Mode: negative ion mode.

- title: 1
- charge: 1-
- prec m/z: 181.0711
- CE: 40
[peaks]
181.0711 -> I=10000 "C6H13O6- precursor"
179.0562 -> I=134
163.0604 -> I=1470 "C6H11O5-"
161.0448 -> I=118
149.0447 -> I=290 "C5H9O5-"
143.0342 -> I=117
131.0341 -> I=453 "C5H7O4-"
119.0338 -> I=975 "C4H7O4-"
115.0390 -> I=236 "C5H7O3-"
113.0232 -> I=567 "C5H5O3-"
101.0232 -> I=5093 "C4H5O3-"
97.0283 -> I=260 "C5H5O2-"
96.9685 -> I=184
89.0232 -> I=4026 "C3H5O3-"
87.0077 -> I=180 "C3H3O3-"
85.0284 -> I=996 "C4H5O2-"
83.0127 -> I=385 "C4H3O2-"
73.0283 -> I=914 "C3H5O2-"
71.0127 -> I=4094 "C3H3O2-"
59.0126 -> I=3984 "C2H3O2-"
57.0334 -> I=154 "C3H5O-"
55.0177 -> I=301 "C3H3O-"
END
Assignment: Level 3: C6H14O6 | [M-H]- | Mannitol or isomer | OCC(O)C(O)C(O)C(O)CO. Class: Organooxygen compounds. RT 1.3 min.

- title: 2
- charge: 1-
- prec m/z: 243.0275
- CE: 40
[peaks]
243.0284 -> I=826 "C6H12O8P- precursor"
172.0095 -> I=152
171.0057 -> I=251
169.0461 -> I=2881
168.0425 -> I=2258
153.9986 -> I=758
152.9953 -> I=1138 "C3H6O5P-"
96.9686 -> I=351
79.9621 -> I=135
78.9579 -> I=10000 "O3P-"
END
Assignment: Composition C6H12O8P-; not identified further. Confidence 1.00. RT 1.3 min.

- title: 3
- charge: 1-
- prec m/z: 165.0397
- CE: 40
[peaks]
165.0397 -> I=10000 "C5H9O6- precursor"
147.0291 -> I=836 "C5H7O5-"
129.0183 -> I=2218 "C5H5O4-"
117.0185 -> I=183
101.0233 -> I=154
99.0076 -> I=262
89.0233 -> I=275
87.0077 -> I=260
85.0285 -> I=159
75.0076 -> I=9834 "C2H3O3-"
72.9920 -> I=503 "C2HO3-"
71.0127 -> I=283
59.0127 -> I=561 "C2H3O2-"
57.0335 -> I=132
55.0178 -> I=425 "C3H3O-"
END
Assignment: Composition C5H9O6-; not identified further. Class: Organooxygen compounds. Confidence 1.00. RT 1.3 min.

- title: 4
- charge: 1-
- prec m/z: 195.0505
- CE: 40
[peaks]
195.0504 -> I=10000 "C6H11O7- precursor"
177.0398 -> I=961 "C6H9O6-"
160.8424 -> I=110
159.0293 -> I=692 "C6H7O5-"
147.0288 -> I=241
141.0198 -> I=93
129.0182 -> I=2732 "C5H5O4-"
111.0085 -> I=81
105.0181 -> I=582
101.0241 -> I=158
99.0076 -> I=1224 "C4H3O3-"
89.0232 -> I=536 "C3H5O3-"
87.0076 -> I=1028 "C3H3O3-"
85.0282 -> I=388 "C4H5O2-"
83.0131 -> I=69
75.0076 -> I=5083 "C2H3O3-"
72.9920 -> I=383 "C2HO3-"
71.0127 -> I=507 "C3H3O2-"
68.9975 -> I=70
59.0126 -> I=1210 "C2H3O2-"
57.0333 -> I=289 "C3H5O-"
END
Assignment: Level 3: C6H12O7 | [M-H]- | Gluconic acid or isomer | O=C(O)C(O)C(O)C(O)C(O)CO. Belongs to Organooxygen compounds. RT 1.3 min.

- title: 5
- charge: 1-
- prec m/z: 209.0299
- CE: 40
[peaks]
209.0301 -> I=5728 "C6H9O8- precursor"
191.0536 -> I=633
191.0192 -> I=3972 "C6H7O7-"
173.0087 -> I=249
147.0291 -> I=566 "C5H7O5-"
133.0133 -> I=1244 "C4H5O5-"
131.0341 -> I=325
129.0184 -> I=1422 "C5H5O4-"
111.0076 -> I=644
103.0025 -> I=266 "C3H3O4-"
101.0230 -> I=202 "C4H5O3-"
89.0233 -> I=1060 "C3H5O3-"
87.0075 -> I=615 "C3H3O3-"
85.0283 -> I=10000 "C4H5O2-"
84.0205 -> I=309
83.0126 -> I=291 "C4H3O2-"
75.0075 -> I=435 "C2H3O3-"
72.9919 -> I=491 "C2HO3-"
71.0127 -> I=1873 "C3H3O2-"
59.0126 -> I=1511 "C2H3O2- acetate or sugar cross-ring ion"
57.0334 -> I=1481 "C3H5O-"
55.0177 -> I=255 "C3H3O-"
END
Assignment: [M-H]-, C6H10O8, O=C(O)C(O)C(O)C(O)C(O)C(=O)O, Mucic acid [level 2]. (Organic oxygen compounds / Organooxygen compounds). RT 1.3 min.

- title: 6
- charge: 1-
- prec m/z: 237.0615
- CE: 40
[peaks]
237.0612 -> I=1753 "C8H13O8- precursor"
129.0184 -> I=1749 "C5H5O4-"
117.0377 -> I=103
116.0340 -> I=171
87.0076 -> I=10000 "C3H3O3-"
85.0283 -> I=223
74.0233 -> I=102
59.0127 -> I=161
57.0333 -> I=248
END
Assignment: Composition C8H13O8-; not identified further. Confidence 1.00. RT 1.3 min.

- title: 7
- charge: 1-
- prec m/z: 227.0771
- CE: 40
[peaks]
181.0712 -> I=10000 "C6H13O6-"
181.0447 -> I=267
163.0606 -> I=411 "C6H11O5-"
119.0352 -> I=291
113.0237 -> I=140
101.0233 -> I=1118 "C4H5O3-"
89.0233 -> I=1234 "C3H5O3-"
85.0291 -> I=259
73.0289 -> I=188
71.0127 -> I=849 "C3H3O2-"
59.0127 -> I=904 "C2H3O2-"
END
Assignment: Composition C7H15O8-; not identified further. Class: Organooxygen compounds. Confidence 1.00. RT 1.3 min.

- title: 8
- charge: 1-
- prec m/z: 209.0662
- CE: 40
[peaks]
209.0660 -> I=7417 "C7H13O7- precursor"
191.0538 -> I=560 "C7H11O6-"
191.0192 -> I=3430
159.0291 -> I=586 "C6H7O5-"
147.0291 -> I=458 "C5H7O5-"
133.0133 -> I=914 "C4H5O5-"
131.0338 -> I=317
129.0183 -> I=2729 "C5H5O4-"
111.0079 -> I=640 "C5H3O3-"
101.0234 -> I=278
99.0075 -> I=313
89.0232 -> I=941 "C3H5O3-"
87.0076 -> I=1360 "C3H3O3-"
85.0283 -> I=10000 "C4H5O2-"
84.0206 -> I=349
83.0126 -> I=396
75.0076 -> I=366
72.9920 -> I=419 "C2HO3-"
71.0127 -> I=1763 "C3H3O2-"
59.0126 -> I=1771 "C2H3O2-"
57.0334 -> I=1951 "C3H5O-"
55.0178 -> I=287
END
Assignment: C7H13O7-; most likely C7H14O7 as [M-H]-. No structure assigned. Confidence 0.96. RT 1.3 min.
Ranked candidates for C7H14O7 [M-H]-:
12% 2,4,5,6-tetrahydroxy-3-methoxyhexanoic acid, COC(C(O)C(=O)O)C(O)C(O)CO (in silico)
3% COC(CO)C(O)C(O)C(O)C(=O)O (in silico)
85% something else

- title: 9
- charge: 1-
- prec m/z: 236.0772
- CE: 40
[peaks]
236.0775 -> I=3506 "C8H14NO7- precursor"
218.0673 -> I=128
218.0388 -> I=116
214.0762 -> I=494
214.0505 -> I=174
192.0878 -> I=115
147.0293 -> I=111
146.0448 -> I=415 "C5H8NO4-"
140.0344 -> I=923 "C6H6NO3-"
126.0549 -> I=488 "C6H8NO2-"
116.0342 -> I=10000 "C4H6NO3-"
99.0076 -> I=157
98.0601 -> I=175
98.0236 -> I=854 "C4H4NO2-"
88.0394 -> I=231
84.0441 -> I=190
74.0236 -> I=5728 "C2H4NO2-"
72.0443 -> I=287
71.0125 -> I=177
70.0287 -> I=331
59.0127 -> I=486 "C2H3O2-"
END
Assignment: C8H14NO7-; most likely C8H15NO7 as [M-H]-. No structure assigned. Class: Carboxylic acids and derivatives. Confidence 0.99. RT 1.4 min.
Ranked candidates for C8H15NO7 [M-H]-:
37% N-acetyl-glucosaminic acid, CC(=O)NC(C(=O)O)C(O)C(O)C(O)CO
7% NC(C(=O)O)C1OC(CO)C(O)C(O)C1O
7% O=C(O)CNC1OC(CO)C(O)C(O)C1O
49% something else

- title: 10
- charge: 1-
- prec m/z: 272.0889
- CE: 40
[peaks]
272.0888 -> I=3750 "C10H14N3O6- precursor"
254.0788 -> I=1591
210.0882 -> I=1515
185.0586 -> I=370
179.0454 -> I=1331 "C8H7N2O3-"
167.0473 -> I=397
166.1003 -> I=334
153.0667 -> I=208
146.0448 -> I=651 "C5H8NO4-"
145.0623 -> I=267
143.0454 -> I=10000 "C5H7N2O3-"
135.0566 -> I=297
128.0344 -> I=5889 "C5H6NO3-"
123.0561 -> I=188
112.0404 -> I=241
101.0718 -> I=236
99.0553 -> I=1921 "C4H7N2O-"
97.0404 -> I=184
87.0560 -> I=421 "C3H7N2O-"
86.0236 -> I=824 "C3H4NO2-"
74.0236 -> I=1235 "C2H4NO2-"
58.0286 -> I=875 "C2H4NO-"
END
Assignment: Composition C10H14N3O6-; not identified further. Class: Carboxylic acids and derivatives. Confidence 1.00. RT 1.4 min.

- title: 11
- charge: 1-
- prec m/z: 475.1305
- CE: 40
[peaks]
301.0026 -> I=1090 "C7H9O13-"
300.9622 -> I=255
270.9695 -> I=110
133.0133 -> I=10000 "C4H5O5-"
115.0026 -> I=3284 "C4H3O4-"
89.0236 -> I=163
88.9969 -> I=113
71.0128 -> I=760 "C3H3O2-"
END
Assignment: Ion formula probably C16H27O16-. Confidence 0.51. RT 1.4 min.

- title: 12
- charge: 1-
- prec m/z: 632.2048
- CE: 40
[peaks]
632.2117 -> I=275
523.3955 -> I=168
503.1624 -> I=1116 "C21H29NO13-•"
301.0126 -> I=789
300.9684 -> I=701
179.0568 -> I=208
128.0343 -> I=10000 "C5H6NO3-"
100.8679 -> I=150
89.0238 -> I=148
END
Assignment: Formula C23H39NO19 ([M-H]-), rings plus double bonds: 5. No structure assigned. RT 1.4 min.

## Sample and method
Organism: Triticum aestivum
MS platform: Thermo Q Exactive HF-X Orbitrap
Run details: method: negative polarity, C18; material: grain; strain: Zhengmai 7698; extract: 80% methanol; cultivar: ZM7698; sample source: wheat grains
Study: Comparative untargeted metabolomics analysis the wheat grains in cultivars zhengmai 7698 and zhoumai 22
